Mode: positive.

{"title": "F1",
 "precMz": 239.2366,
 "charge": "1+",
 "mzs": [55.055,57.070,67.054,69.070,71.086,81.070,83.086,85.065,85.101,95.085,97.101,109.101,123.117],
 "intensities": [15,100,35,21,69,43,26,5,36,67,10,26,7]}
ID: Ion formula C16H31O+; adduct and structure open. Estimated probability 1.00. tR 7.6 min.
Annotated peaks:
- 55.055 C4H7+
- 57.070 C4H9+
- 67.054 C5H7+
- 69.070 C5H9+
- 71.086 C5H11+
- 81.070 C6H9+
- 83.086 C6H11+
- 85.065 C5H9O+
- 85.101 C6H13+
- 95.085 C7H11+
- 97.101 C7H13+
- 109.101 C8H13+
- 123.117 C9H15+

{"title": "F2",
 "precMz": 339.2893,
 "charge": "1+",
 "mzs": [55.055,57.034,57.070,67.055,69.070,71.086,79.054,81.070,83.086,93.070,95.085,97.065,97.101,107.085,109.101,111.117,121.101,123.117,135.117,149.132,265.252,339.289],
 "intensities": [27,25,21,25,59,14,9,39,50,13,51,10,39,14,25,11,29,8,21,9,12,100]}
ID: Ion formula C21H39O3+; adduct and structure open. Estimated probability 1.00. tR 7.7 min.
Annotated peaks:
- 55.055 C4H7+
- 57.034 C3H5O+
- 57.070 C4H9+
- 67.055 C5H7+
- 69.070 C5H9+
- 71.086 C5H11+
- 79.054 C6H7+
- 81.070 C6H9+
- 83.086 C6H11+
- 93.070 C7H9+
- 95.085 C7H11+
- 97.065 C6H9O+
- 97.101 C7H13+
- 107.085 C8H11+
- 109.101 C8H13+
- 111.117 C8H15+
- 121.101 C9H13+
- 123.117 C9H15+
- 135.117 C10H15+
- 149.132 C11H17+
- 265.252 C18H33O+
- 339.289 precursor

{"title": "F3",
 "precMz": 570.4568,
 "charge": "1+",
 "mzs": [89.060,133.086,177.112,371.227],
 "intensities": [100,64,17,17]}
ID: C29H64NO9+; most likely C29H60O9 as [M+NH4]+. No structure assigned. Estimated probability 0.96. tR 7.3 min.
Structure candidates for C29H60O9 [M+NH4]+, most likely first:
- CCCCCCCCCCCC(C)OCCOCCOCCOCCOCCOCCOCCOCCO, p=0.26
- CCCCCCCCCCCCCOCCOCCOCCOCCOCCOCCOCCOCCO, p=0.14
- CCCCCCCCCCC(CC)OCCOCCOCCOCCOCCOCCOCCOCCO (in silico), p=0.04
- CCCCCCC(CCCCCC)OCCOCCOCCOCCOCCOCCOCCOCCO (in silico), p=0.03
- none of these, p=0.53
Annotated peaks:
- 89.060 C4H9O2+
- 133.086 C6H13O3+
- 177.112 C8H17O4+
- 371.227 C16H35O9+

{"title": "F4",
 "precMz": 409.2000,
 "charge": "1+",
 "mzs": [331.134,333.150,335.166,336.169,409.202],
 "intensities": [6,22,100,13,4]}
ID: No annotation. tR 7.3 min.

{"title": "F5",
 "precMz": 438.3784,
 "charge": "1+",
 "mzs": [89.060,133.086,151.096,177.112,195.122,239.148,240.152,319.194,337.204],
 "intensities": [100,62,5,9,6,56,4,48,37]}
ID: C23H52NO6+; most likely C23H48O6 as [M+NH4]+. No structure assigned. Estimated probability 0.97. tR 7.4 min.
Structure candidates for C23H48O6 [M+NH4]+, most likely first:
- 2-[2-[2-[2-(2-tridecoxyethoxy)ethoxy]ethoxy]ethoxy]ethanol, CCCCCCCCCCCCCOCCOCCOCCOCCOCCO, p=0.14
- CCCCCCCCCCCC(C)OCCOCCOCCOCCOCCO (in silico), p=0.09
- CCCCCCCC(CCCCC)OCCOCCOCCOCCOCCO, p=0.03
- none of these, p=0.74
Annotated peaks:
- 151.096 C6H15O4+
- 195.122 C8H19O5+
- 239.148 C10H23O6+

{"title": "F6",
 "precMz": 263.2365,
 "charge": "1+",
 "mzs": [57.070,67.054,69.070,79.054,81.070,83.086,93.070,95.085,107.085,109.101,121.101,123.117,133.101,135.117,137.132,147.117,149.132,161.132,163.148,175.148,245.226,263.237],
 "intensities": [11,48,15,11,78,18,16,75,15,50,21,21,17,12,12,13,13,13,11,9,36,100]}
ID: Ion formula C18H31O+; adduct and structure open. Estimated probability 1.00. tR 7.7 min.
Annotated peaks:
- 57.070 C4H9+
- 67.054 C5H7+
- 69.070 C5H9+
- 79.054 C6H7+
- 81.070 C6H9+
- 83.086 C6H11+
- 93.070 C7H9+
- 95.085 C7H11+
- 107.085 C8H11+
- 109.101 C8H13+
- 121.101 C9H13+
- 123.117 C9H15+
- 133.101 C10H13+
- 135.117 C10H15+
- 137.132 C10H17+
- 147.117 C11H15+
- 149.132 C11H17+
- 161.132 C12H17+
- 163.148 C12H19+
- 175.148 C13H19+
- 245.226 C18H29+
- 263.237 precursor

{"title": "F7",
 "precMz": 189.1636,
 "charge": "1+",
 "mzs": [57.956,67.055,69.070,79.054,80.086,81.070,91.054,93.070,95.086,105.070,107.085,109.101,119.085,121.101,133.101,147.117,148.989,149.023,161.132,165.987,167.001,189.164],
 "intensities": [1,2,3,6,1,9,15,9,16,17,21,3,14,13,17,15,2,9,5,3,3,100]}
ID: Ion formula C14H21+; adduct and structure open. Estimated probability 1.00. tR 7.3 min.
Annotated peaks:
- 67.055 C5H7+
- 69.070 C5H9+
- 79.054 C6H7+
- 81.070 C6H9+
- 91.054 C7H7+
- 93.070 C7H9+
- 95.086 C7H11+
- 105.070 C8H9+
- 107.085 C8H11+
- 109.101 C8H13+
- 119.085 C9H11+
- 121.101 C9H13+
- 133.101 C10H13+
- 147.117 C11H15+
- 161.132 C12H17+
- 189.164 precursor

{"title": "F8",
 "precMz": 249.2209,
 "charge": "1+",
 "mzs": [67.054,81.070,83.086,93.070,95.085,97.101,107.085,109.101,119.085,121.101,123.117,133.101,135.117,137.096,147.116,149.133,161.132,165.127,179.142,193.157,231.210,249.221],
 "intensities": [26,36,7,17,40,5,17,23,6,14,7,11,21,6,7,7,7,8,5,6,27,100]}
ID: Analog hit: FA 16:1 | [M+H-H2O]+ | delta +12.0000 | +C. (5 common, 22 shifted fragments) Ion formula C17H29O+. Treat the relationship as a lead only. tR 7.4 min.
Annotated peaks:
- 67.054 C5H7+
- 81.070 C6H9+
- 83.086 C6H11+
- 93.070 C7H9+
- 95.085 C7H11+
- 97.101 C7H13+
- 107.085 C8H11+
- 109.101 C8H13+
- 119.085 C9H11+
- 121.101 C9H13+
- 123.117 C9H15+
- 133.101 C10H13+
- 135.117 C10H15+
- 137.096 C9H13O+
- 147.116 C11H15+
- 149.133 C11H17+
- 161.132 C12H17+
- 165.127 C11H17O+
- 231.210 C17H27+
- 249.221 precursor

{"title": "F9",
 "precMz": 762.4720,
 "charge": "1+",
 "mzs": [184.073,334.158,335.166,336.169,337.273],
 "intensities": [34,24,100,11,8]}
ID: No confident match or formula. tR 7.4 min.

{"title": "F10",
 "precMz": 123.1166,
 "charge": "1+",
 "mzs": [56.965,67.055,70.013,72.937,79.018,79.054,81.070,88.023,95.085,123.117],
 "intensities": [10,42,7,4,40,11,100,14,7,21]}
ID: Ion formula C9H15+; adduct and structure open. Estimated probability 1.00. tR 7.3 min.
Annotated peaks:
- 67.055 C5H7+
- 79.054 C6H7+
- 81.070 C6H9+
- 95.085 C7H11+
- 123.117 precursor

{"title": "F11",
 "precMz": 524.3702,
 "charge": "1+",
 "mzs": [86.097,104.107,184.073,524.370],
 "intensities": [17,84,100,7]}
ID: [M+H]+ of LPC 18:0, C26H54NO7P (rule-based lipid annotation). tR 7.5 min.
Annotated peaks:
- 86.097 C5H12N+
- 104.107 C5H14NO+
- 184.073 C5H15NO4P+
- 524.370 precursor

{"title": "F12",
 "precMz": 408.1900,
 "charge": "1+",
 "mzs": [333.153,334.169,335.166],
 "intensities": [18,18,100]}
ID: Unknown. tR 7.3 min.

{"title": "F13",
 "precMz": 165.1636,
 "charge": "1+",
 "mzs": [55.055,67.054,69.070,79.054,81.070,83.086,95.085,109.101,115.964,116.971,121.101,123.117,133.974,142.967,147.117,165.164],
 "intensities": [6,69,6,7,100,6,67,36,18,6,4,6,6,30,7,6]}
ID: Ion formula C12H21+; adduct and structure open. Estimated probability 1.00. tR 7.3 min.
Structure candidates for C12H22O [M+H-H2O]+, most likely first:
- Geosmin, CC1CCCC2(C)CCCCC12O, p=0.06
- dodeca-3,5-dien-2-ol, CCCCCCC=CC=CC(C)O, p=0.06
- CCC=CC=CC(O)CCCCC (in silico), p=0.03
- none of these, p=0.85
Annotated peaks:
- 55.055 C4H7+
- 67.054 C5H7+
- 69.070 C5H9+
- 79.054 C6H7+
- 81.070 C6H9+
- 83.086 C6H11+
- 95.085 C7H11+
- 109.101 C8H13+
- 121.101 C9H13+
- 123.117 C9H15+
- 165.164 precursor

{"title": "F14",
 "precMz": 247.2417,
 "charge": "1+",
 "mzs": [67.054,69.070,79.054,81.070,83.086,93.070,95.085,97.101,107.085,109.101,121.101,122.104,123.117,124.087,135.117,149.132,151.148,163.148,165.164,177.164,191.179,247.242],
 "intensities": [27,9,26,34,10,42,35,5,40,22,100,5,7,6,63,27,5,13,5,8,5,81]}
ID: Ion formula C18H31+; adduct and structure open. Estimated probability 1.00. tR 7.7 min.
Annotated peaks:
- 67.054 C5H7+
- 69.070 C5H9+
- 79.054 C6H7+
- 81.070 C6H9+
- 83.086 C6H11+
- 93.070 C7H9+
- 95.085 C7H11+
- 97.101 C7H13+
- 107.085 C8H11+
- 109.101 C8H13+
- 121.101 C9H13+
- 123.117 C9H15+
- 135.117 C10H15+
- 149.132 C11H17+
- 151.148 C11H19+
- 163.148 C12H19+
- 165.164 C12H21+
- 177.164 C13H21+
- 191.179 C14H23+
- 247.242 precursor

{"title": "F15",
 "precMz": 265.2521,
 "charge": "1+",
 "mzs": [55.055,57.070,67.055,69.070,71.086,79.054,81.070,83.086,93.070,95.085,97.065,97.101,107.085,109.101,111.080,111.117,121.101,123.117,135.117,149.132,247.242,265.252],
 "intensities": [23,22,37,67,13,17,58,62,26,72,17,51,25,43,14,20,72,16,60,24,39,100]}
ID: Ion formula C18H33O+; adduct and structure open. Estimated probability 1.00. tR 7.7 min.
Annotated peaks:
- 55.055 C4H7+
- 57.070 C4H9+
- 67.055 C5H7+
- 69.070 C5H9+
- 71.086 C5H11+
- 79.054 C6H7+
- 81.070 C6H9+
- 83.086 C6H11+
- 93.070 C7H9+
- 95.085 C7H11+
- 97.065 C6H9O+
- 97.101 C7H13+
- 107.085 C8H11+
- 109.101 C8H13+
- 111.080 C7H11O+
- 111.117 C8H15+
- 121.101 C9H13+
- 123.117 C9H15+
- 135.117 C10H15+
- 149.132 C11H17+
- 247.242 C18H31+
- 265.252 precursor

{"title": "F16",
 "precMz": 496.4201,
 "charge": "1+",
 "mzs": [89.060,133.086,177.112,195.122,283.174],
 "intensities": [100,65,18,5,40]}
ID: C26H58NO7+; most likely C26H54O7 as [M+NH4]+. No structure assigned. Estimated probability 0.92. tR 7.7 min.
Structure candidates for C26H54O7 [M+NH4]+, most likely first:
- 3,6,9,12,15,18-Hexaoxadotriacontan-1-ol, CCCCCCCCCCCCCCOCCOCCOCCOCCOCCOCCO, p=0.30
- CCCCCCCCCCCCC(C)OCCOCCOCCOCCOCCOCCO (in silico), p=0.07
- none of these, p=0.63
Annotated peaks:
- 195.122 C8H19O5+
- 283.174 C12H27O7+

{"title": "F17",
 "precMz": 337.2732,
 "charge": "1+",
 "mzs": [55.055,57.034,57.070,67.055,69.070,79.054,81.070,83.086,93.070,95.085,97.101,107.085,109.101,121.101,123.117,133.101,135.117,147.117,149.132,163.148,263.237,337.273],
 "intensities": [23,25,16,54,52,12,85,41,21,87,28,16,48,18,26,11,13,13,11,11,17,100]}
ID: Ion formula C21H37O3+; adduct and structure open. Estimated probability 1.00. tR 7.6 min.
Annotated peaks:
- 55.055 C4H7+
- 57.034 C3H5O+
- 57.070 C4H9+
- 67.055 C5H7+
- 69.070 C5H9+
- 79.054 C6H7+
- 81.070 C6H9+
- 83.086 C6H11+
- 93.070 C7H9+
- 95.085 C7H11+
- 97.101 C7H13+
- 107.085 C8H11+
- 109.101 C8H13+
- 121.101 C9H13+
- 123.117 C9H15+
- 133.101 C10H13+
- 135.117 C10H15+
- 147.117 C11H15+
- 149.132 C11H17+
- 163.148 C12H19+
- 263.237 C18H31O+
- 337.273 precursor

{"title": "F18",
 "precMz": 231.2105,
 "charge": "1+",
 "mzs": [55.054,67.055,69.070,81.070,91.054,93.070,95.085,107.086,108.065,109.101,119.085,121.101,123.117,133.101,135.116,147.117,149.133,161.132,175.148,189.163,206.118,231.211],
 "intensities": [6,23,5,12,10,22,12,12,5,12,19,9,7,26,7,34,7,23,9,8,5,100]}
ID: Ion formula C17H27+; adduct and structure open. Estimated probability 1.00. tR 7.5 min.
Annotated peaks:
- 55.054 C4H7+
- 67.055 C5H7+
- 69.070 C5H9+
- 81.070 C6H9+
- 91.054 C7H7+
- 93.070 C7H9+
- 95.085 C7H11+
- 107.086 C8H11+
- 109.101 C8H13+
- 119.085 C9H11+
- 121.101 C9H13+
- 123.117 C9H15+
- 133.101 C10H13+
- 135.116 C10H15+
- 147.117 C11H15+
- 149.133 C11H17+
- 161.132 C12H17+
- 175.148 C13H19+
- 189.163 C14H21+
- 231.211 precursor

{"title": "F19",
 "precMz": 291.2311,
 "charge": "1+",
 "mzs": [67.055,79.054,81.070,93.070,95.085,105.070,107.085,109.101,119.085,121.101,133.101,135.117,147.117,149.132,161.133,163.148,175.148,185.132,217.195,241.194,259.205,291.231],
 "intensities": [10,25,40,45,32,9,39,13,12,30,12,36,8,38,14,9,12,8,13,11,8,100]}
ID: Ion formula C19H31O2+; adduct and structure open. Estimated probability 1.00. tR 7.5 min.
Annotated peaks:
- 67.055 C5H7+
- 79.054 C6H7+
- 81.070 C6H9+
- 93.070 C7H9+
- 95.085 C7H11+
- 105.070 C8H9+
- 107.085 C8H11+
- 109.101 C8H13+
- 119.085 C9H11+
- 121.101 C9H13+
- 133.101 C10H13+
- 135.117 C10H15+
- 147.117 C11H15+
- 149.132 C11H17+
- 161.133 C12H17+
- 163.148 C12H19+
- 175.148 C13H19+
- 217.195 C16H25+
- 241.194 C18H25+
- 259.205 C18H27O+
- 291.231 precursor

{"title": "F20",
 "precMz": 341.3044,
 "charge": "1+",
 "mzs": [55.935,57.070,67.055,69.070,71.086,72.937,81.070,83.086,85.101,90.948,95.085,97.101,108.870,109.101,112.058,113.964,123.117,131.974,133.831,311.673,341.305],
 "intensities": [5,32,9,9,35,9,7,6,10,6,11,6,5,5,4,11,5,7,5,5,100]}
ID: Ion formula C21H41O3+; adduct and structure open. Possibly formed in the source. Estimated probability 0.95. tR 7.5 min.
Annotated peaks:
- 57.070 C4H9+
- 67.055 C5H7+
- 69.070 C5H9+
- 71.086 C5H11+
- 81.070 C6H9+
- 83.086 C6H11+
- 85.101 C6H13+
- 95.085 C7H11+
- 97.101 C7H13+
- 109.101 C8H13+
- 123.117 C9H15+
- 341.305 precursor

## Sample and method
Species: Mus musculus
Mass spectrometer: Q Exactive
Method: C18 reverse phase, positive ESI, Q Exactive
Extract: methanol-water (1:1)
Material: ovary
Sex: female
Title: ABX 3D Mouse Plates 17-21
Tags: Antibiotics, mouse models
Accession: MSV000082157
